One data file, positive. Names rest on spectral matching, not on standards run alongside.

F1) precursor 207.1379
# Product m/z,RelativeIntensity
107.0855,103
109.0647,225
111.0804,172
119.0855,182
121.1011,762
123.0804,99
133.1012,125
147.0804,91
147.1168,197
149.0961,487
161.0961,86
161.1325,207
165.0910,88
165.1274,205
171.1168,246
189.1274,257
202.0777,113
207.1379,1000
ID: The ion is C13H19O2+. RT = 441 s.
Annotated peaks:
- 107.0855 C8H11+
- 109.0647 C7H9O+ loss of C6H10O
- 111.0804 C7H11O+ loss of C6H8O
- 119.0855 C9H11+ loss of C4H8O2
- 133.1012 C10H13+ loss of C3H6O2
- 147.0804 C10H11O+ loss of C3H8O
- 147.1168 C11H15+ loss of C2H4O2
- 149.0961 C10H13O+ loss of C3H6O
- 161.0961 C11H13O+ loss of C2H6O
- 161.1325 C12H17+ loss of CH2O2
- 165.0910 C10H13O2+ loss of C3H6
- 165.1274 C11H17O+ loss of C2H2O
- 171.1168 C13H15+ loss of 2 H2O
- 189.1274 C13H17O+ loss of H2O
- 207.1379 C13H19O2+ precursor

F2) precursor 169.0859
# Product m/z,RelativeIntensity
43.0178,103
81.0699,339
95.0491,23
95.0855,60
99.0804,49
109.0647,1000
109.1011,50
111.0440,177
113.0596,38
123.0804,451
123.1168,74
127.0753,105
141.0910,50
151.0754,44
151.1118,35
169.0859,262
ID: The ion is C9H13O3+. RT = 444 s.
Annotated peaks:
- 43.0178 C2H3O+
- 81.0699 C6H9+ loss of C3H4O3
- 95.0855 C7H11+ loss of C2H2O3
- 99.0804 C6H11O+ loss of C3H2O2
- 109.0647 C7H9O+ loss of C2H4O2
- 111.0440 C6H7O2+ loss of C3H6O
- 127.0753 C7H11O2+ loss of C2H2O
- 141.0910 C8H13O2+ loss of CO
- 151.0754 C9H11O2+ loss of H2O
- 169.0859 C9H13O3+ precursor

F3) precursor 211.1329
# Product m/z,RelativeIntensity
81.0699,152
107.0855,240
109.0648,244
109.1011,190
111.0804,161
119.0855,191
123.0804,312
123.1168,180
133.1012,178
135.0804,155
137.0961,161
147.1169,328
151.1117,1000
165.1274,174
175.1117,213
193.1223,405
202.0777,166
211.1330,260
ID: Likely formula C12H18O3 ([M+H]+, ion C12H19O3+). RT = 444 s.
Annotated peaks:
- 81.0699 C6H9+
- 107.0855 C8H11+
- 109.0648 C7H9O+
- 109.1011 C8H13+
- 111.0804 C7H11O+
- 119.0855 C9H11+ loss of C3H8O3
- 133.1012 C10H13+ loss of C2H6O3
- 135.0804 C9H11O+ loss of C3H8O2
- 147.1169 C11H15+ loss of CH2O2 + H2O
- 151.1117 C10H15O+ loss of C2H4O2
- 165.1274 C11H17O+ loss of CH2O2
- 175.1117 C12H15O+ loss of 2 H2O
- 193.1223 C12H17O2+ loss of H2O
- 211.1330 C12H19O3+ precursor

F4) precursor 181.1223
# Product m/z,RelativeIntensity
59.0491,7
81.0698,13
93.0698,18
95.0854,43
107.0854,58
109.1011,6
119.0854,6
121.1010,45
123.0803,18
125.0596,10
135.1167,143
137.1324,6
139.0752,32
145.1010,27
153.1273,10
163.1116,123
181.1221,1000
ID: Level 2: Dihydroactinidiolide | C11H16O2 | [M+H]+ | CC1(C)CCCC2(C)OC(=O)C=C12. RT = 445 s.
Annotated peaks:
- 59.0491 C3H7O+
- 81.0698 C6H9+
- 93.0698 C7H9+ loss of C4H8O2
- 95.0854 C7H11+ loss of C4H6O2
- 107.0854 C8H11+ loss of C3H6O2
- 109.1011 C8H13+ loss of C3H4O2
- 119.0854 C9H11+ loss of C2H6O2
- 125.0596 C7H9O2+ loss of C4H8
- 135.1167 C10H15+ loss of CH2O2
- 137.1324 C10H17+ loss of CO2
- 139.0752 C8H11O2+ loss of C3H6
- 145.1010 C11H13+ loss of 2 H2O
- 153.1273 C10H17O+ loss of CO
- 163.1116 C11H15O+ loss of H2O
- 181.1221 C11H17O2+ precursor

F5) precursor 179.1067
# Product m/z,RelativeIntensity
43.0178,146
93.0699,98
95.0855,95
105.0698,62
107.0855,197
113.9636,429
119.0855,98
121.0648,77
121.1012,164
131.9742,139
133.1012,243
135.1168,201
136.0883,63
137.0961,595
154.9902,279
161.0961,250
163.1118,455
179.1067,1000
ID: The ion is C11H15O2+. RT = 445 s.
Annotated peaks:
- 43.0178 C2H3O+
- 93.0699 C7H9+ loss of C4H6O2
- 95.0855 C7H11+ loss of C4H4O2
- 105.0698 C8H9+ loss of C3H6O2
- 107.0855 C8H11+ loss of C3H4O2
- 119.0855 C9H11+ loss of C2H4O2
- 121.0648 C8H9O+ loss of C3H6O
- 133.1012 C10H13+ loss of CH2O2
- 135.1168 C10H15+ loss of CO2
- 136.0883 C9H12O+•
- 161.0961 C11H13O+ loss of H2O
- 179.1067 C11H15O2+ precursor

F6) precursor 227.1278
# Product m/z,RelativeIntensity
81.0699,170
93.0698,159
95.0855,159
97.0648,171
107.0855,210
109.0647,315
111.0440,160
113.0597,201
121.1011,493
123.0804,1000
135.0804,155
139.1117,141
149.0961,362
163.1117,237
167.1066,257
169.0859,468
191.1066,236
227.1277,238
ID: Likely formula C12H18O4 ([M+H]+, ion C12H19O4+). RT = 445 s.
Annotated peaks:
- 81.0699 C6H9+
- 93.0698 C7H9+
- 95.0855 C7H11+
- 97.0648 C6H9O+
- 107.0855 C8H11+
- 109.0647 C7H9O+
- 111.0440 C6H7O2+
- 113.0597 C6H9O2+
- 135.0804 C9H11O+ loss of C3H8O3
- 139.1117 C9H15O+ loss of C3H4O3
- 149.0961 C10H13O+ loss of C2H6O3
- 163.1117 C11H15O+ loss of CH2O2 + H2O
- 167.1066 C10H15O2+ loss of C2H4O2
- 169.0859 C9H13O3+ loss of C3H6O
- 191.1066 C12H15O2+ loss of 2 H2O
- 227.1277 C12H19O4+ precursor

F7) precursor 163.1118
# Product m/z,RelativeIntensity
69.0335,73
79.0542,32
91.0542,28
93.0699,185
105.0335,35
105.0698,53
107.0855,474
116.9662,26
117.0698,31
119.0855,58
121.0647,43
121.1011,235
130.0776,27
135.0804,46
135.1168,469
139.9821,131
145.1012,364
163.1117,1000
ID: The ion is C11H15O+. RT = 446 s.
Annotated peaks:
- 69.0335 C4H5O+ loss of C7H10
- 79.0542 C6H7+ loss of C5H8O
- 91.0542 C7H7+ loss of C4H8O
- 93.0699 C7H9+ loss of C4H6O
- 105.0335 C7H5O+ loss of C4H10
- 105.0698 C8H9+ loss of C3H6O
- 107.0855 C8H11+ loss of C3H4O
- 117.0698 C9H9+ loss of C2H6O
- 119.0855 C9H11+ loss of C2H4O
- 121.0647 C8H9O+ loss of C3H6
- 135.0804 C9H11O+ loss of C2H4
- 135.1168 C10H15+ loss of CO
- 145.1012 C11H13+ loss of H2O
- 163.1117 C11H15O+ precursor

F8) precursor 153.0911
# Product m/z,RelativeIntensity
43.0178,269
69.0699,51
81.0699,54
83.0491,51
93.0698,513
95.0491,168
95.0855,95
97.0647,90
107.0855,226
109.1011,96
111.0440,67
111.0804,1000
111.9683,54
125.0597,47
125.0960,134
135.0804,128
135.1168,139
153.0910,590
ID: The ion is C9H13O2+. RT = 446 s.
Annotated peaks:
- 43.0178 C2H3O+
- 69.0699 C5H9+ loss of C4H4O2
- 81.0699 C6H9+ loss of C3H4O2
- 83.0491 C5H7O+ loss of C4H6O
- 93.0698 C7H9+ loss of C2H4O2
- 95.0491 C6H7O+ loss of C3H6O
- 95.0855 C7H11+ loss of C2H2O2
- 97.0647 C6H9O+ loss of C3H4O
- 107.0855 C8H11+ loss of CH2O2
- 109.1011 C8H13+ loss of CO2
- 111.0440 C6H7O2+ loss of C3H6
- 111.0804 C7H11O+ loss of C2H2O
- 125.0597 C7H9O2+ loss of C2H4
- 135.0804 C9H11O+ loss of H2O
- 153.0910 C9H13O2+ precursor

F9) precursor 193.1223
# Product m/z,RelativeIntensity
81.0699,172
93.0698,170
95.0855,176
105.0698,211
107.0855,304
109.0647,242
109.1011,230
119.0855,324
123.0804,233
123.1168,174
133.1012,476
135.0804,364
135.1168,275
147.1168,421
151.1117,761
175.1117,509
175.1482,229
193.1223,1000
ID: The ion is C12H17O2+. RT = 447 s.
Annotated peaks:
- 81.0699 C6H9+
- 93.0698 C7H9+
- 95.0855 C7H11+ loss of C5H6O2
- 105.0698 C8H9+ loss of C4H8O2
- 107.0855 C8H11+ loss of C4H6O2
- 109.0647 C7H9O+ loss of C5H8O
- 109.1011 C8H13+ loss of C4H4O2
- 119.0855 C9H11+ loss of C3H6O2
- 133.1012 C10H13+ loss of C2H4O2
- 135.0804 C9H11O+ loss of C3H6O
- 135.1168 C10H15+ loss of C2H2O2
- 147.1168 C11H15+ loss of CH2O2
- 151.1117 C10H15O+ loss of C2H2O
- 175.1117 C12H15O+ loss of H2O
- 193.1223 C12H17O2+ precursor

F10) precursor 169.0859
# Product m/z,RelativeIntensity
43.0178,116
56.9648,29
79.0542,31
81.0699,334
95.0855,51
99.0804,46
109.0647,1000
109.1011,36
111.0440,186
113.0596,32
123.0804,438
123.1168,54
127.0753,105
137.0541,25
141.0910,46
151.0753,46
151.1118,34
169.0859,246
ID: The ion is C9H13O3+. RT = 450 s.
Annotated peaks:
- 43.0178 C2H3O+
- 81.0699 C6H9+ loss of C3H4O3
- 95.0855 C7H11+ loss of C2H2O3
- 99.0804 C6H11O+ loss of C3H2O2
- 109.0647 C7H9O+ loss of C2H4O2
- 111.0440 C6H7O2+ loss of C3H6O
- 127.0753 C7H11O2+ loss of C2H2O
- 141.0910 C8H13O2+ loss of CO
- 151.0753 C9H11O2+ loss of H2O
- 169.0859 C9H13O3+ precursor

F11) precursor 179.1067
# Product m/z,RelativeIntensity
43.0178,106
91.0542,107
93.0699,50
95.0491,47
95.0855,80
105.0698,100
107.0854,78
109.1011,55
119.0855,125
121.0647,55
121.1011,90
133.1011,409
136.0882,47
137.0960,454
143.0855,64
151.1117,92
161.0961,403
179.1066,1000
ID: The ion is C11H15O2+. RT = 451 s.
Annotated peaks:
- 43.0178 C2H3O+
- 91.0542 C7H7+ loss of C4H8O2
- 93.0699 C7H9+ loss of C4H6O2
- 95.0491 C6H7O+ loss of C5H8O
- 95.0855 C7H11+ loss of C4H4O2
- 105.0698 C8H9+ loss of C3H6O2
- 107.0854 C8H11+ loss of C3H4O2
- 109.1011 C8H13+ loss of C3H2O2
- 119.0855 C9H11+ loss of C2H4O2
- 121.0647 C8H9O+ loss of C3H6O
- 133.1011 C10H13+ loss of CH2O2
- 136.0882 C9H12O+•
- 143.0855 C11H11+ loss of 2 H2O
- 151.1117 C10H15O+ loss of CO
- 161.0961 C11H13O+ loss of H2O
- 179.1066 C11H15O2+ precursor

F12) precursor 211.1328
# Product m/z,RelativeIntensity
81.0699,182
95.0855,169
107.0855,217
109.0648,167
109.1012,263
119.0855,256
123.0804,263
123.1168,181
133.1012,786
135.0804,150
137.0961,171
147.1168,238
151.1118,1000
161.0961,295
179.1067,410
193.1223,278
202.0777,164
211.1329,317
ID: The ion is C12H19O3+. RT = 452 s.
Annotated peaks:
- 81.0699 C6H9+
- 95.0855 C7H11+
- 107.0855 C8H11+
- 109.0648 C7H9O+
- 109.1012 C8H13+
- 119.0855 C9H11+ loss of C3H8O3
- 133.1012 C10H13+ loss of C2H6O3
- 135.0804 C9H11O+ loss of C3H8O2
- 147.1168 C11H15+ loss of CH2O2 + H2O
- 151.1118 C10H15O+ loss of C2H4O2
- 161.0961 C11H13O+ loss of CH6O2
- 179.1067 C11H15O2+ loss of CH4O
- 193.1223 C12H17O2+ loss of H2O
- 211.1329 C12H19O3+ precursor

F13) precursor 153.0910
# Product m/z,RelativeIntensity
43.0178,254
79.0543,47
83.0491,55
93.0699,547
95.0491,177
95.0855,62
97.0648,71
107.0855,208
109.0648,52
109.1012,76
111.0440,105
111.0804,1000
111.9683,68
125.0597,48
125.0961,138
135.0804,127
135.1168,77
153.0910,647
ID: The ion is C9H13O2+. RT = 453 s.
Annotated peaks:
- 43.0178 C2H3O+
- 79.0543 C6H7+ loss of C3H6O2
- 83.0491 C5H7O+ loss of C4H6O
- 93.0699 C7H9+ loss of C2H4O2
- 95.0491 C6H7O+ loss of C3H6O
- 95.0855 C7H11+ loss of C2H2O2
- 97.0648 C6H9O+ loss of C3H4O
- 107.0855 C8H11+ loss of CH2O2
- 109.0648 C7H9O+ loss of C2H4O
- 109.1012 C8H13+ loss of CO2
- 111.0440 C6H7O2+ loss of C3H6
- 111.0804 C7H11O+ loss of C2H2O
- 125.0597 C7H9O2+ loss of C2H4
- 135.0804 C9H11O+ loss of H2O
- 153.0910 C9H13O2+ precursor

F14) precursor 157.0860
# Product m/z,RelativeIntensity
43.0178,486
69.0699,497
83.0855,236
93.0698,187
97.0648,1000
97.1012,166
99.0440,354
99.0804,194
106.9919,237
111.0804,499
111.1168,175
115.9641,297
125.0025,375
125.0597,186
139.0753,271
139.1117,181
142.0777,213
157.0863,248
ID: The ion is C8H13O3+. RT = 454 s.
Annotated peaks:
- 43.0178 C2H3O+
- 69.0699 C5H9+ loss of C3H4O3
- 83.0855 C6H11+ loss of C2H2O3
- 93.0698 C7H9+ loss of CH2O2 + H2O
- 97.0648 C6H9O+ loss of C2H4O2
- 99.0440 C5H7O2+ loss of C3H6O
- 99.0804 C6H11O+ loss of C2H2O2
- 111.0804 C7H11O+ loss of CH2O2
- 125.0597 C7H9O2+ loss of CH4O
- 139.0753 C8H11O2+ loss of H2O
- 157.0863 C8H13O3+ precursor

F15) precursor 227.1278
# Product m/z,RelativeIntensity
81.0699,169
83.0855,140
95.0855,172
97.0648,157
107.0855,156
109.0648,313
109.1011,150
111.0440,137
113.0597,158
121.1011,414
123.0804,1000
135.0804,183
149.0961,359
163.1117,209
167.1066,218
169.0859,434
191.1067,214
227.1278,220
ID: Likely formula C12H18O4 ([M+H]+, ion C12H19O4+). RT = 454 s.
Annotated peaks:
- 81.0699 C6H9+
- 83.0855 C6H11+
- 95.0855 C7H11+
- 97.0648 C6H9O+
- 107.0855 C8H11+
- 109.0648 C7H9O+
- 109.1011 C8H13+
- 111.0440 C6H7O2+
- 113.0597 C6H9O2+
- 135.0804 C9H11O+ loss of C3H8O3
- 149.0961 C10H13O+ loss of C2H6O3
- 163.1117 C11H15O+ loss of CH2O2 + H2O
- 167.1066 C10H15O2+ loss of C2H4O2
- 169.0859 C9H13O3+ loss of C3H6O
- 191.1067 C12H15O2+ loss of 2 H2O
- 227.1278 C12H19O4+ precursor

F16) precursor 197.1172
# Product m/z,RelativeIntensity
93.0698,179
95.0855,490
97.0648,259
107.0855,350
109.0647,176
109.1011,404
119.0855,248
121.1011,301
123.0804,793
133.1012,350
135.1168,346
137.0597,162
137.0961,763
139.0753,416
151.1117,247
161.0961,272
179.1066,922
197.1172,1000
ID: The ion is C11H17O3+. RT = 455 s.
Annotated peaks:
- 93.0698 C7H9+
- 95.0855 C7H11+
- 97.0648 C6H9O+
- 107.0855 C8H11+ loss of C3H6O3
- 109.0647 C7H9O+ loss of C4H8O2
- 109.1011 C8H13+ loss of C3H4O3
- 119.0855 C9H11+ loss of C2H6O3
- 133.1012 C10H13+ loss of CH2O2 + H2O
- 135.1168 C10H15+ loss of CH2O3
- 137.0597 C8H9O2+ loss of C3H8O
- 139.0753 C8H11O2+ loss of C3H6O
- 151.1117 C10H15O+ loss of CH2O2
- 161.0961 C11H13O+ loss of 2 H2O
- 179.1066 C11H15O2+ loss of H2O
- 197.1172 C11H17O3+ precursor

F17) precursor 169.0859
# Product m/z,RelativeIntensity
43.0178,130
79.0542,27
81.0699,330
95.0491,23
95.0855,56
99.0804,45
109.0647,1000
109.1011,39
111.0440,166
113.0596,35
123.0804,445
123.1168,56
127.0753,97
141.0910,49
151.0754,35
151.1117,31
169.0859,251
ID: The ion is C9H13O3+. RT = 455 s.
Annotated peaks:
- 43.0178 C2H3O+
- 81.0699 C6H9+ loss of C3H4O3
- 95.0855 C7H11+ loss of C2H2O3
- 99.0804 C6H11O+ loss of C3H2O2
- 109.0647 C7H9O+ loss of C2H4O2
- 111.0440 C6H7O2+ loss of C3H6O
- 127.0753 C7H11O2+ loss of C2H2O
- 141.0910 C8H13O2+ loss of CO
- 169.0859 C9H13O3+ precursor

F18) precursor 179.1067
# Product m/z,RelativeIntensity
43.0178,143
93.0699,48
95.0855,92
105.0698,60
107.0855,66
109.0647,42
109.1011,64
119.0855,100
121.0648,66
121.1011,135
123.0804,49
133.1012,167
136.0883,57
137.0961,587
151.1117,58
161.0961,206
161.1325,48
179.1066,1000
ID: The ion is C11H15O2+. RT = 456 s.
Annotated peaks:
- 43.0178 C2H3O+
- 93.0699 C7H9+ loss of C4H6O2
- 95.0855 C7H11+ loss of C4H4O2
- 105.0698 C8H9+ loss of C3H6O2
- 107.0855 C8H11+ loss of C3H4O2
- 109.0647 C7H9O+ loss of C4H6O
- 109.1011 C8H13+ loss of C3H2O2
- 119.0855 C9H11+ loss of C2H4O2
- 121.0648 C8H9O+ loss of C3H6O
- 133.1012 C10H13+ loss of CH2O2
- 151.1117 C10H15O+ loss of CO
- 161.0961 C11H13O+ loss of H2O
- 179.1066 C11H15O2+ precursor

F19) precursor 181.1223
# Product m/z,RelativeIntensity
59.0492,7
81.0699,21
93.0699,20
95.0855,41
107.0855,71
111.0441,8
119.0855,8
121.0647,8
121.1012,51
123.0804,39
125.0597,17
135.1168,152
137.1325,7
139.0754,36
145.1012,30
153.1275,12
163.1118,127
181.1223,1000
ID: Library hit: Dihydroactinidiolide; C11H16O2; [M+H]+; CC1(C)CCCC2(C)OC(=O)C=C12. RT = 457 s.
Annotated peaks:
- 59.0492 C3H7O+
- 81.0699 C6H9+
- 93.0699 C7H9+ loss of C4H8O2
- 95.0855 C7H11+ loss of C4H6O2
- 107.0855 C8H11+ loss of C3H6O2
- 119.0855 C9H11+ loss of C2H6O2
- 125.0597 C7H9O2+ loss of C4H8
- 135.1168 C10H15+ loss of CH2O2
- 137.1325 C10H17+ loss of CO2
- 139.0754 C8H11O2+ loss of C3H6
- 145.1012 C11H13+ loss of 2 H2O
- 153.1275 C10H17O+ loss of CO
- 163.1118 C11H15O+ loss of H2O
- 181.1223 C11H17O2+ precursor

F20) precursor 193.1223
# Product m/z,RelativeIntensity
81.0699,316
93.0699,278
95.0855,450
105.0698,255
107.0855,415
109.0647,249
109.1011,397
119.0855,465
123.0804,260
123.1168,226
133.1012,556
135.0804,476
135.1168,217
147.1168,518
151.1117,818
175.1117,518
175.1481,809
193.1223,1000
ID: The ion is C12H17O2+. RT = 457 s.
Possible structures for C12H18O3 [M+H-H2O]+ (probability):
- Jasmonic acid, CCC=CCC1C(=O)CCC1CC(=O)O, p=0.12
- something else, p=0.88
Annotated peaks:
- 81.0699 C6H9+
- 93.0699 C7H9+
- 95.0855 C7H11+ loss of C5H6O2
- 105.0698 C8H9+ loss of C4H8O2
- 107.0855 C8H11+ loss of C4H6O2
- 109.0647 C7H9O+ loss of C5H8O
- 109.1011 C8H13+ loss of C4H4O2
- 119.0855 C9H11+ loss of C3H6O2
- 133.1012 C10H13+ loss of C2H4O2
- 135.0804 C9H11O+ loss of C3H6O
- 135.1168 C10H15+ loss of C2H2O2
- 147.1168 C11H15+ loss of CH2O2
- 151.1117 C10H15O+ loss of C2H2O
- 175.1117 C12H15O+ loss of H2O
- 193.1223 C12H17O2+ precursor

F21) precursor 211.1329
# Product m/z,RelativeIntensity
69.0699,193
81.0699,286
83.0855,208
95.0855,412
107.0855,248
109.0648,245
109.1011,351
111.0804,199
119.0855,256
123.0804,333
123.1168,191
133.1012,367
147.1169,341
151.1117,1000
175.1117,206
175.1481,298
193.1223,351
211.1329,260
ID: Likely formula C12H18O3 ([M+H]+, ion C12H19O3+). RT = 458 s.
Annotated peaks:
- 69.0699 C5H9+
- 81.0699 C6H9+
- 83.0855 C6H11+
- 95.0855 C7H11+
- 107.0855 C8H11+
- 109.0648 C7H9O+
- 109.1011 C8H13+
- 111.0804 C7H11O+
- 119.0855 C9H11+ loss of C3H8O3
- 133.1012 C10H13+ loss of C2H6O3
- 147.1169 C11H15+ loss of CH2O2 + H2O
- 151.1117 C10H15O+ loss of C2H4O2
- 175.1117 C12H15O+ loss of 2 H2O
- 193.1223 C12H17O2+ loss of H2O
- 211.1329 C12H19O3+ precursor

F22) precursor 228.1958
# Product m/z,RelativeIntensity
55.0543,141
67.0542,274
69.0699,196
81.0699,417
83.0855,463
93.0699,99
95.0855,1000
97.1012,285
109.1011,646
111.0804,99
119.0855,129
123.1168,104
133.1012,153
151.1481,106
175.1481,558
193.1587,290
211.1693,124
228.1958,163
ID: The ion is C13H26NO2+. Likely class: Fatty Acyls. RT = 458 s.
Annotated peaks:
- 55.0543 C4H7+
- 67.0542 C5H7+
- 69.0699 C5H9+
- 81.0699 C6H9+
- 83.0855 C6H11+
- 93.0699 C7H9+
- 95.0855 C7H11+
- 97.1012 C7H13+
- 109.1011 C8H13+
- 111.0804 C7H11O+
- 119.0855 C9H11+
- 133.1012 C10H13+ loss of C3H13NO2
- 151.1481 C11H19+ loss of C2H7NO2
- 175.1481 C13H19+ loss of 2 H2O + NH3
- 193.1587 C13H21O+ loss of H2O + NH3
- 211.1693 C13H23O2+ loss of NH3
- 228.1958 C13H26NO2+ precursor

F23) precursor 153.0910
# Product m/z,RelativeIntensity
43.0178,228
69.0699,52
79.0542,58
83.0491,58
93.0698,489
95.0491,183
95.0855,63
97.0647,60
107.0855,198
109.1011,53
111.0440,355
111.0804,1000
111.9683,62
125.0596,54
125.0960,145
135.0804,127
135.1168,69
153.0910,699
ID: The ion is C9H13O2+. RT = 460 s.
Annotated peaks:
- 43.0178 C2H3O+
- 69.0699 C5H9+ loss of C4H4O2
- 79.0542 C6H7+ loss of C3H6O2
- 83.0491 C5H7O+ loss of C4H6O
- 93.0698 C7H9+ loss of C2H4O2
- 95.0491 C6H7O+ loss of C3H6O
- 95.0855 C7H11+ loss of C2H2O2
- 97.0647 C6H9O+ loss of C3H4O
- 107.0855 C8H11+ loss of CH2O2
- 109.1011 C8H13+ loss of CO2
- 111.0440 C6H7O2+ loss of C3H6
- 111.0804 C7H11O+ loss of C2H2O
- 125.0596 C7H9O2+ loss of C2H4
- 135.0804 C9H11O+ loss of H2O
- 153.0910 C9H13O2+ precursor

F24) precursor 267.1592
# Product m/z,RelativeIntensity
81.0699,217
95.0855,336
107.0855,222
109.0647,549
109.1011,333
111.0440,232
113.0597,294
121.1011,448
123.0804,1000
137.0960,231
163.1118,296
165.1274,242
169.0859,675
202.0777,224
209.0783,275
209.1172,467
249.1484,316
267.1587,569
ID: The ion is C15H23O4+. RT = 461 s.
Annotated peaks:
- 81.0699 C6H9+
- 95.0855 C7H11+
- 107.0855 C8H11+
- 109.0647 C7H9O+
- 109.1011 C8H13+
- 111.0440 C6H7O2+
- 113.0597 C6H9O2+
- 163.1118 C11H15O+
- 165.1274 C11H17O+
- 169.0859 C9H13O3+ loss of C6H10O
- 209.1172 C12H17O3+ loss of C3H6O
- 249.1484 C15H21O3+ loss of H2O
- 267.1587 C15H23O4+ precursor

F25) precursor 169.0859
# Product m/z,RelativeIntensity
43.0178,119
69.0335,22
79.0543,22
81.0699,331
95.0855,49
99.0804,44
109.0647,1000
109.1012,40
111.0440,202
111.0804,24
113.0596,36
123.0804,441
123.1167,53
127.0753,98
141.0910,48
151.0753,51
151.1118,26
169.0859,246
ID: The ion is C9H13O3+. RT = 461 s.
Annotated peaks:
- 43.0178 C2H3O+
- 81.0699 C6H9+ loss of C3H4O3
- 95.0855 C7H11+ loss of C2H2O3
- 99.0804 C6H11O+ loss of C3H2O2
- 109.0647 C7H9O+ loss of C2H4O2
- 111.0440 C6H7O2+ loss of C3H6O
- 127.0753 C7H11O2+ loss of C2H2O
- 141.0910 C8H13O2+ loss of CO
- 151.0753 C9H11O2+ loss of H2O
- 169.0859 C9H13O3+ precursor

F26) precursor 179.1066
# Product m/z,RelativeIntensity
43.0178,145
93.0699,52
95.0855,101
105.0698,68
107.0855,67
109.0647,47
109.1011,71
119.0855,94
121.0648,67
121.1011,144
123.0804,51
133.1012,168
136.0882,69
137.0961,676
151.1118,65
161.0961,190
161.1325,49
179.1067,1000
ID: The ion is C11H15O2+. Likely class: Organooxygen compounds. RT = 462 s.
Annotated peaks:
- 43.0178 C2H3O+
- 93.0699 C7H9+ loss of C4H6O2
- 95.0855 C7H11+ loss of C4H4O2
- 105.0698 C8H9+ loss of C3H6O2
- 107.0855 C8H11+ loss of C3H4O2
- 109.0647 C7H9O+ loss of C4H6O
- 109.1011 C8H13+ loss of C3H2O2
- 119.0855 C9H11+ loss of C2H4O2
- 121.0648 C8H9O+ loss of C3H6O
- 133.1012 C10H13+ loss of CH2O2
- 136.0882 C9H12O+•
- 151.1118 C10H15O+ loss of CO
- 161.0961 C11H13O+ loss of H2O
- 179.1067 C11H15O2+ precursor

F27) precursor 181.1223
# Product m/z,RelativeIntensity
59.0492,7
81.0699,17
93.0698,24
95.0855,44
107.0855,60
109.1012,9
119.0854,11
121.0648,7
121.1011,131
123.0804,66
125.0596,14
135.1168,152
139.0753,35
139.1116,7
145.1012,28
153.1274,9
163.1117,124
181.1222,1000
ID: [M+H]+ of Dihydroactinidiolide (C11H16O2); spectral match. CC1(C)CCCC2(C)OC(=O)C=C12. Class: Organoheterocyclic compounds / Benzofurans. RT = 463 s.
Annotated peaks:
- 59.0492 C3H7O+
- 81.0699 C6H9+
- 93.0698 C7H9+ loss of C4H8O2
- 95.0855 C7H11+ loss of C4H6O2
- 107.0855 C8H11+ loss of C3H6O2
- 109.1012 C8H13+ loss of C3H4O2
- 119.0854 C9H11+ loss of C2H6O2
- 121.0648 C8H9O+ loss of C3H8O
- 125.0596 C7H9O2+ loss of C4H8
- 135.1168 C10H15+ loss of CH2O2
- 139.0753 C8H11O2+ loss of C3H6
- 145.1012 C11H13+ loss of 2 H2O
- 153.1274 C10H17O+ loss of CO
- 163.1117 C11H15O+ loss of H2O
- 181.1222 C11H17O2+ precursor

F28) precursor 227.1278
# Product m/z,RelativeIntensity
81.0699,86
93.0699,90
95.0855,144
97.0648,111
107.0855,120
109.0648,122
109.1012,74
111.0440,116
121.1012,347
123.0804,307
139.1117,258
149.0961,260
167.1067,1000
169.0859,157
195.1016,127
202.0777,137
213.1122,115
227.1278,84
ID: Likely formula C12H18O4 ([M+H]+, ion C12H19O4+). RT = 463 s.
Annotated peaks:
- 81.0699 C6H9+
- 93.0699 C7H9+
- 95.0855 C7H11+
- 97.0648 C6H9O+
- 107.0855 C8H11+
- 109.0648 C7H9O+
- 109.1012 C8H13+
- 111.0440 C6H7O2+
- 139.1117 C9H15O+ loss of C3H4O3
- 149.0961 C10H13O+ loss of C2H6O3
- 167.1067 C10H15O2+ loss of C2H4O2
- 169.0859 C9H13O3+ loss of C3H6O
- 195.1016 C11H15O3+ loss of CH4O
- 213.1122 C11H17O4+ loss of CH2
- 227.1278 C12H19O4+ precursor

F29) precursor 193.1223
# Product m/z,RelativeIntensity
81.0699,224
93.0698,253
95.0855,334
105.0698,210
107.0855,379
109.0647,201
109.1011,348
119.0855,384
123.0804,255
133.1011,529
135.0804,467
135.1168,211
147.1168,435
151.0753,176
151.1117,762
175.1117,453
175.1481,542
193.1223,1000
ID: The ion is C12H17O2+. RT = 463 s.
Annotated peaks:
- 81.0699 C6H9+
- 93.0698 C7H9+
- 95.0855 C7H11+ loss of C5H6O2
- 105.0698 C8H9+ loss of C4H8O2
- 107.0855 C8H11+ loss of C4H6O2
- 109.0647 C7H9O+ loss of C5H8O
- 109.1011 C8H13+ loss of C4H4O2
- 119.0855 C9H11+ loss of C3H6O2
- 133.1011 C10H13+ loss of C2H4O2
- 135.0804 C9H11O+ loss of C3H6O
- 135.1168 C10H15+ loss of C2H2O2
- 147.1168 C11H15+ loss of CH2O2
- 151.0753 C9H11O2+ loss of C3H6
- 151.1117 C10H15O+ loss of C2H2O
- 175.1117 C12H15O+ loss of H2O
- 193.1223 C12H17O2+ precursor

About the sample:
Source given for the study: environmental samples
Material: algae extract
Method: laboratory 19
Extract: PPL solid-phase extraction
Dataset: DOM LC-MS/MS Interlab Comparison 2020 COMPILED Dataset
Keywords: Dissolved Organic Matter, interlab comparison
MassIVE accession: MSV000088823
